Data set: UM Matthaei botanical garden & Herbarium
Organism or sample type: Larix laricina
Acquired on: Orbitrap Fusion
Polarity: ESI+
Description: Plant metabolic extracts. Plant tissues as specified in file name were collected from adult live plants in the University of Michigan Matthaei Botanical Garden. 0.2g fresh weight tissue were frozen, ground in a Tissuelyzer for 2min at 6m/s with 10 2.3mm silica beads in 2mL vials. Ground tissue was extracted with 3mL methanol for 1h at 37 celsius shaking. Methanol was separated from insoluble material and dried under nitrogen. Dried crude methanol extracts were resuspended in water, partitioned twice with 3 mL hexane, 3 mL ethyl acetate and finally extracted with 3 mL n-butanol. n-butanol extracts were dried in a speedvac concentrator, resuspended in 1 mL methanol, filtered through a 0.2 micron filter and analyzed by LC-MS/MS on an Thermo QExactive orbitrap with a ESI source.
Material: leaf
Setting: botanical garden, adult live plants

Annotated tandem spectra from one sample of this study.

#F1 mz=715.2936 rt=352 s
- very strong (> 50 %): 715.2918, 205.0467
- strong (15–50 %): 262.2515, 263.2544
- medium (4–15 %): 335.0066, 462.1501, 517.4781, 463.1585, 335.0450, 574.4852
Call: Unknown.

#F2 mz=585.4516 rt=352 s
- very strong (> 50 %): 585.4490 [precursor]
- medium (4–15 %): 121.1012 [C9H13+], 135.1165 [C10H15+], 95.0857 [C7H11+], 109.1014 [C8H13+], 147.1169 [C11H15+], 133.1015 [C10H13+], 493.4053 [C34H53O2+ (loss of C3H8O3)], 567.4397 [C37H59O4+ (loss of H2O)], 81.0702 [C6H9+]
Call: Ion formula C37H61O5+; adduct and structure open.

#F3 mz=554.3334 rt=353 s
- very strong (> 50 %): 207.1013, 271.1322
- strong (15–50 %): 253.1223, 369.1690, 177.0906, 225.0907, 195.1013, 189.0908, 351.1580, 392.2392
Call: No annotation.

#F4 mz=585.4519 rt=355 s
- very strong (> 50 %): 585.4495 [precursor]
- strong (15–50 %): 95.0859 [C7H11+]
- medium (4–15 %): 307.2269 [C19H31O3+], 493.4038 [C34H53O2+ (loss of C3H8O3)], 121.1015 [C9H13+], 109.1011 [C8H13+], 81.0704 [C6H9+], 147.1164 [C11H15+], 567.4381, 123.1167 [C9H15+]
Call: Ion formula C37H61O5+; adduct and structure open.

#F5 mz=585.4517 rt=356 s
- very strong (> 50 %): 585.4498 [precursor]
- strong (15–50 %): 335.2593 [C21H35O3+]
- medium (4–15 %): 121.1011 [C9H13+], 567.4412 [C37H59O4+ (loss of H2O)], 109.1015 [C8H13+], 135.1169 [C10H15+], 81.0703 [C6H9+], 95.0859 [C7H11+], 307.2264 [C19H31O3+], 147.1170 [C11H15+]
Call: Best ion formula, uncertain: C37H61O5+.

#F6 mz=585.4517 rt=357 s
- very strong (> 50 %): 585.4498 [precursor]
- strong (15–50 %): 567.4404 [C37H59O4+ (loss of H2O)]
- medium (4–15 %): 81.0704 [C6H9+], 121.1015 [C9H13+], 95.0860 [C7H11+], 109.1013 [C8H13+], 135.1168 [C10H15+], 307.2261 [C19H31O3+], 67.0548 [C5H7+], 335.2575 [C21H35O3+]
Call: Ion formula C37H61O5+; adduct and structure open.

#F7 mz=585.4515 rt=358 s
- very strong (> 50 %): 585.4503 [precursor]
- strong (15–50 %): 95.0858 [C7H11+]
- medium (4–15 %): 121.1014 [C9H13+], 133.1013 [C10H13+], 567.4413 [C37H59O4+ (loss of H2O)], 81.0704 [C6H9+], 109.1017 [C8H13+], 307.2262 [C19H31O3+], 135.1168 [C10H15+], 335.2587 [C21H35O3+]
Call: Ion formula C37H61O5+; adduct and structure open.

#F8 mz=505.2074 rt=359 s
- very strong (> 50 %): 137.0596 [C8H9O2+], 179.0701 [C10H11O3+], 151.0752 [C9H11O2+]
- medium (4–15 %): 163.0753 [C10H11O2+], 165.0909 [C10H13O2+], 133.0648 [C9H9O+], 175.0753 [C11H11O2+], 109.0286 [C6H5O2+], 193.0855 [C11H13O3+], 127.0390 [C6H7O3+]
Call: Ion formula C26H33O10+; adduct and structure open.

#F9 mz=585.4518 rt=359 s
- very strong (> 50 %): 585.4496 [precursor]
- strong (15–50 %): 81.0704 [C6H9+], 567.4396 [C37H59O4+ (loss of H2O)]
- medium (4–15 %): 95.0858 [C7H11+], 109.1011 [C8H13+], 121.1015 [C9H13+], 135.1167 [C10H15+], 307.2271 [C19H31O3+], 147.1163 [C11H15+], 133.1012 [C10H13+]
Call: Ion formula C37H61O5+; adduct and structure open.

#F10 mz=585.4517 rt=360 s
- very strong (> 50 %): 585.4498 [precursor]
- strong (15–50 %): 567.4401 [C37H59O4+ (loss of H2O)], 95.0859 [C7H11+]
- medium (4–15 %): 81.0704 [C6H9+], 135.1167 [C10H15+], 109.1013 [C8H13+], 307.2257 [C19H31O3+], 121.1014 [C9H13+], 493.4034 [C34H53O2+ (loss of C3H8O3)], 133.1011 [C10H13+]
Call: Ion formula C37H61O5+; adduct and structure open.

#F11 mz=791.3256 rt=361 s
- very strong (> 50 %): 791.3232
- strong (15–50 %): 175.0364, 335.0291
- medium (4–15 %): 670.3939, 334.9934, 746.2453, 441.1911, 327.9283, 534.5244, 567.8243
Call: No annotation.

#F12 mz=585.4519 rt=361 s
- very strong (> 50 %): 585.4504 [precursor]
- strong (15–50 %): 95.0858 [C7H11+]
- medium (4–15 %): 81.0704 [C6H9+], 109.1014 [C8H13+], 135.1167 [C10H15+], 121.1011 [C9H13+], 567.4421 [C37H59O4+ (loss of H2O)], 133.1014 [C10H13+], 493.4035 [C34H53O2+ (loss of C3H8O3)], 335.2569 [C21H35O3+]
Call: Ion formula C37H61O5+; adduct and structure open.

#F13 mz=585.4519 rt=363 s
- very strong (> 50 %): 585.4497 [precursor]
- strong (15–50 %): 95.0858 [C7H11+]
- medium (4–15 %): 567.4421 [C37H59O4+ (loss of H2O)], 109.1013 [C8H13+], 81.0704 [C6H9+], 147.1166 [C11H15+], 135.1166 [C10H15+], 121.1012 [C9H13+], 335.2580 [C21H35O3+], 307.2261 [C19H31O3+]
Call: Ion formula C37H61O5+; adduct and structure open.

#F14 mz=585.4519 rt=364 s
- very strong (> 50 %): 585.4505 [precursor]
- strong (15–50 %): 121.1013 [C9H13+]
- medium (4–15 %): 567.4406 [C37H59O4+ (loss of H2O)], 109.1014 [C8H13+], 81.0704 [C6H9+], 307.2258 [C19H31O3+], 95.0859 [C7H11+], 135.1168 [C10H15+], 133.1010 [C10H13+], 147.1166 [C11H15+]
Call: Ion formula C37H61O5+; adduct and structure open.

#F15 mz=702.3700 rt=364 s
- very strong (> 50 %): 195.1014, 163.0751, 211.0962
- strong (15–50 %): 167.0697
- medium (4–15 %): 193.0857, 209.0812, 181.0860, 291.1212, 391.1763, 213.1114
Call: No annotation.

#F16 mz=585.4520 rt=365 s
- very strong (> 50 %): 585.4505 [precursor]
- medium (4–15 %): 335.2578 [C21H35O3+], 567.4388 [C37H59O4+ (loss of H2O)], 81.0703 [C6H9+], 95.0859 [C7H11+], 121.1013 [C9H13+], 109.1014 [C8H13+], 307.2274 [C19H31O3+], 493.4046 [C34H53O2+ (loss of C3H8O3)], 147.1170 [C11H15+]
Call: Ion formula C37H61O5+; adduct and structure open.

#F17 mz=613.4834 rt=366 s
- very strong (> 50 %): 613.4814 [precursor]
- strong (15–50 %): 335.2576 [C21H35O3+], 595.4681, 261.2207 [C18H29O+]
- medium (4–15 %): 95.0859 [C7H11+], 81.0704 [C6H9+], 337.2741 [C21H37O3+], 109.1017 [C8H13+], 121.1013 [C9H13+], 161.1322 [C12H17+]
Call: Likely formula C39H64O5 ([M+H]+, ion C39H65O5+). Likely class: Glycerolipids.

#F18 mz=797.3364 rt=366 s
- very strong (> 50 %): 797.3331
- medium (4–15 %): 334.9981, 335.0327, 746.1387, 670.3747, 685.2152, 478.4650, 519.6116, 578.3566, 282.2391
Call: Not annotated.

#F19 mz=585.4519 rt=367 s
- very strong (> 50 %): 585.4504 [precursor]
- strong (15–50 %): 81.0704 [C6H9+], 95.0859 [C7H11+], 121.1012 [C9H13+]
- medium (4–15 %): 567.4383, 147.1165 [C11H15+], 109.1015 [C8H13+], 307.2262 [C19H31O3+], 135.1166 [C10H15+], 335.2575 [C21H35O3+]
Call: Ion formula C37H61O5+; adduct and structure open.

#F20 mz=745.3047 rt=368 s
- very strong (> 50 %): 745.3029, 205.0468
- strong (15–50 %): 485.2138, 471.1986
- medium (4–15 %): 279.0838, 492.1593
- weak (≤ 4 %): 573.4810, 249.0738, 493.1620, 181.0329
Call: Not annotated.

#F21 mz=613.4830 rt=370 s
- very strong (> 50 %): 613.4819 [precursor]
- strong (15–50 %): 261.2202 [C18H29O+], 335.2584 [C21H35O3+], 95.0860 [C7H11+]
- medium (4–15 %): 81.0705 [C6H9+], 337.2749 [C21H37O3+], 173.1318 [C13H17+], 333.2395, 109.1009 [C8H13+], 123.1168 [C9H15+]
Call: Likely formula C39H64O5 ([M+H]+, ion C39H65O5+). Likely class: Glycerolipids.

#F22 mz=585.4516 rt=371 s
- very strong (> 50 %): 585.4505 [precursor]
- medium (4–15 %): 95.0859 [C7H11+], 81.0704 [C6H9+], 567.4410 [C37H59O4+ (loss of H2O)], 307.2260 [C19H31O3+], 121.1012 [C9H13+], 109.1012 [C8H13+], 493.4041 [C34H53O2+ (loss of C3H8O3)], 147.1167 [C11H15+], 135.1169 [C10H15+]
Call: Ion formula C37H61O5+; adduct and structure open.

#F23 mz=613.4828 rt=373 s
- very strong (> 50 %): 613.4827 [precursor]
- strong (15–50 %): 81.0703 [C6H9+], 335.2569 [C21H35O3+], 95.0859 [C7H11+]
- medium (4–15 %): 109.1016 [C8H13+], 261.2205 [C18H29O+], 337.2730 [C21H37O3+], 133.1016 [C10H13+], 67.0548 [C5H7+], 521.4359 [C36H57O2+ (loss of C3H8O3)]
Call: Likely formula C39H64O5 ([M+H]+, ion C39H65O5+). Likely class: Glycerolipids.

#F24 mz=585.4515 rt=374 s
- very strong (> 50 %): 585.4506 [precursor]
- medium (4–15 %): 567.4404 [C37H59O4+ (loss of H2O)], 109.1014 [C8H13+], 121.1013 [C9H13+], 95.0859 [C7H11+], 135.1167 [C10H15+], 307.2265 [C19H31O3+], 81.0704 [C6H9+], 147.1169 [C11H15+], 335.2573 [C21H35O3+]
Call: Ion formula C37H61O5+; adduct and structure open.

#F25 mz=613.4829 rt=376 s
- very strong (> 50 %): 613.4816 [precursor]
- strong (15–50 %): 335.2576 [C21H35O3+], 95.0860 [C7H11+]
- medium (4–15 %): 261.2203 [C18H29O+], 81.0705 [C6H9+], 595.4725 [C39H63O4+ (loss of H2O)], 109.1015 [C8H13+], 337.2736 [C21H37O3+], 135.1166 [C10H15+], 121.1010 [C9H13+]
Call: Likely formula C39H64O5 ([M+H]+, ion C39H65O5+). Likely class: Glycerolipids.

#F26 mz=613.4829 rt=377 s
- very strong (> 50 %): 613.4818 [precursor]
- strong (15–50 %): 335.2581 [C21H35O3+], 81.0706 [C6H9+], 595.4731 [C39H63O4+ (loss of H2O)], 95.0857 [C7H11+], 261.2220 [C18H29O+]
- medium (4–15 %): 109.1015 [C8H13+], 337.2733 [C21H37O3+], 135.1165 [C10H15+], 259.2047 [C18H27O+]
Call: Likely formula C39H64O5 ([M+H]+, ion C39H65O5+).

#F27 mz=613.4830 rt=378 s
- very strong (> 50 %): 613.4818 [precursor]
- strong (15–50 %): 335.2574 [C21H35O3+], 261.2215 [C18H29O+], 81.0704 [C6H9+], 95.0858 [C7H11+]
- medium (4–15 %): 109.1014 [C8H13+], 337.2733 [C21H37O3+], 135.1168 [C10H15+], 121.1013 [C9H13+], 595.4680
Call: Likely formula C39H64O5 ([M+H]+, ion C39H65O5+). Likely class: Glycerolipids.

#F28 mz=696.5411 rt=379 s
- very strong (> 50 %): 262.2525 [C18H32N+]
- strong (15–50 %): 516.4767 [C34H62NO2+ (loss of C6H12O6)], 696.5399 [precursor]
- medium (4–15 %): 518.4926 [C34H64NO2+ (loss of C6H10O6)], 534.4877 [C34H64NO3+ (loss of C6H10O5)], 272.2573 [C16H34NO2+], 280.2641 [C18H34NO+], 250.2528 [C17H32N+]
- weak (≤ 4 %): 504.4751, 245.2242
Call: Likely formula C40H73NO8 ([M+H]+, ion C40H74NO8+). Likely class: Sphingolipids.

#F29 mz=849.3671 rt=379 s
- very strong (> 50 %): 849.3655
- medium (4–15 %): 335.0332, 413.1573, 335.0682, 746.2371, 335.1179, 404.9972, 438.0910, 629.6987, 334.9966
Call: Unassigned.

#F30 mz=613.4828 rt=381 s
- very strong (> 50 %): 613.4830 [precursor]
- strong (15–50 %): 81.0705 [C6H9+], 109.1016 [C8H13+], 335.2569 [C21H35O3+], 261.2210 [C18H29O+], 95.0858 [C7H11+]
- medium (4–15 %): 595.4689, 121.1013 [C9H13+], 337.2740 [C21H37O3+], 135.1169 [C10H15+]
Call: Likely formula C39H64O5 ([M+H]+, ion C39H65O5+). Likely class: Glycerolipids.
